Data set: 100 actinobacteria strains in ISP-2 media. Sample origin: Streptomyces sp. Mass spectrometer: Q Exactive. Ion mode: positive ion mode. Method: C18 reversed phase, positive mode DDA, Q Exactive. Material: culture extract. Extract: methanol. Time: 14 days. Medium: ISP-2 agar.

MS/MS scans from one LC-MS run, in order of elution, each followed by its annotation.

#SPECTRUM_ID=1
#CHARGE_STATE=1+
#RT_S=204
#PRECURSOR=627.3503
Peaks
picco 484.2918: 100 C26H38N5O4+; picco 512.2863: 94 C27H38N5O5+; picco 365.2183: 90 C18H29N4O4+;
picco 383.2289: 77 C18H31N4O5+; picco 229.1546: 71 C11H21N2O3+; picco 337.2233: 68;
picco 627.3514: 65 C32H47N6O7+ (precursor); picco 155.0815: 65 C7H11N2O2+; picco 211.1439: 50 C11H19N2O2+;
picco 268.1654: 47 C13H22N3O3+
Assignment: C32H47N6O7+; most likely C32H46N6O7 as [M+H]+. No structure assigned. Class: Polypeptides. Confidence 0.91.
Candidates for C32H46N6O7 [M+H]+, with the chance of each: Isoleucine, L-prolyl-phenylalanyl-prolylglycyl-prolyl-, CCC(C)C(NC(=O)C1CCCN1C(=O)CNC(=O)C1CCCN1C(=O)C(Cc1ccccc1)NC(=O)C1CCCN1)C(=O)O (12%); CC(C)CC(NC(=O)C1CCCN1C(=O)CNC(=O)C1CCCN1C(=O)C(N)Cc1ccccc1)C(=O)N1CCCC1C(=O)O (in silico) (3%); not listed (85%)

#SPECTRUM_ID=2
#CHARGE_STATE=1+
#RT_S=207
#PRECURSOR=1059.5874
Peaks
picco 229.1546: 100 C11H21N2O3+; picco 302.1498: 10 C16H20N3O3+; picco 530.2972: 10;
picco 376.2228: 9; picco 155.0815: 7 C7H11N2O2+; picco 230.1584: 6;
picco 120.0807: 5 C8H10N+; picco 127.0866: 3; picco 245.1281: 3;
picco 274.1548: 3
Assignment: The ion is C54H79N10O12+. Class: Polypeptides. Confidence 0.96.
Candidates for C27H39N5O6 [2M+H]+, with the chance of each: CCC(C)C(NC(=O)C1CCCN1C(=O)C(Cc1ccccc1)NC(=O)C1CCCN1C(=O)CN)C(=O)O (30%); CC(C)CC(NC(=O)C1CCCN1C(=O)C(Cc1ccccc1)NC(=O)C1CCCN1C(=O)CN)C(=O)O (21%); not listed (49%)

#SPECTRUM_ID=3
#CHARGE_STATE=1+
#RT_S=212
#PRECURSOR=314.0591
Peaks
picco 314.0592: 100 C15H12N3O3S+ (precursor); picco 257.0378: 31 C13H9N2O2S+ (loss of C2H3NO); picco 160.0216: 30 C9H6NS+;
picco 120.0808: 17; picco 241.0431: 15 C13H9N2OS+ (loss of C2H3NO2); picco 268.0538: 14 C14H10N3OS+ (loss of CH2O2);
picco 268.1329: 7; picco 213.0485: 7 C12H9N2S+; picco 259.0536: 5 C13H11N2O2S+ (loss of C2HNO);
picco 162.0372: 5 C9H8NS+
Assignment: Ion formula probably C15H12N3O3S+. Confidence 0.86.

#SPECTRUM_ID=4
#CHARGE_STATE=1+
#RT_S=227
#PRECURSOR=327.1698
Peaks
picco 121.0647: 100 C8H9O+; picco 138.0913: 41 C8H12NO+; picco 162.0913: 37 C10H12NO+;
picco 120.0807: 33 C8H10N+; picco 190.0861: 4 C11H12NO2+; picco 122.0680: 4;
picco 284.0852: 3; picco 163.0946: 2; picco 139.0946: 2;
picco 285.1595: 2
Assignment: C19H23N2O3+; most likely C19H22N2O3 as [M+H]+. No structure assigned. Confidence 0.94.
Candidates for C19H22N2O3 [M+H]+, with the chance of each: CC(=O)NC(Cc1ccccc1)C(=O)NCCc1ccc(O)cc1 (in silico) (15%); not listed (85%)

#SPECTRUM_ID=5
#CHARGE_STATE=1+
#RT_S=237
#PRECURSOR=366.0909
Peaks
picco 320.0851: 100 C18H14N3OS+ (loss of CH2O2); picco 144.0443: 37 C9H6NO+; picco 349.0642: 25 C19H13N2O3S+ (loss of NH3);
picco 366.0906: 20 C19H16N3O3S+ (precursor); picco 284.1643: 11; picco 267.0431: 11;
picco 307.0533: 10 C17H11N2O2S+ (loss of C2H5NO); picco 321.0882: 10; picco 120.0808: 9 C8H10N+;
picco 331.0540: 8 C19H11N2O2S+ (loss of H2O + NH3)
Assignment: C19H16N3O3S+; most likely C19H15N3O3S as [M+H]+. No structure assigned. Class: Carboxylic acids and derivatives. Confidence 0.98.
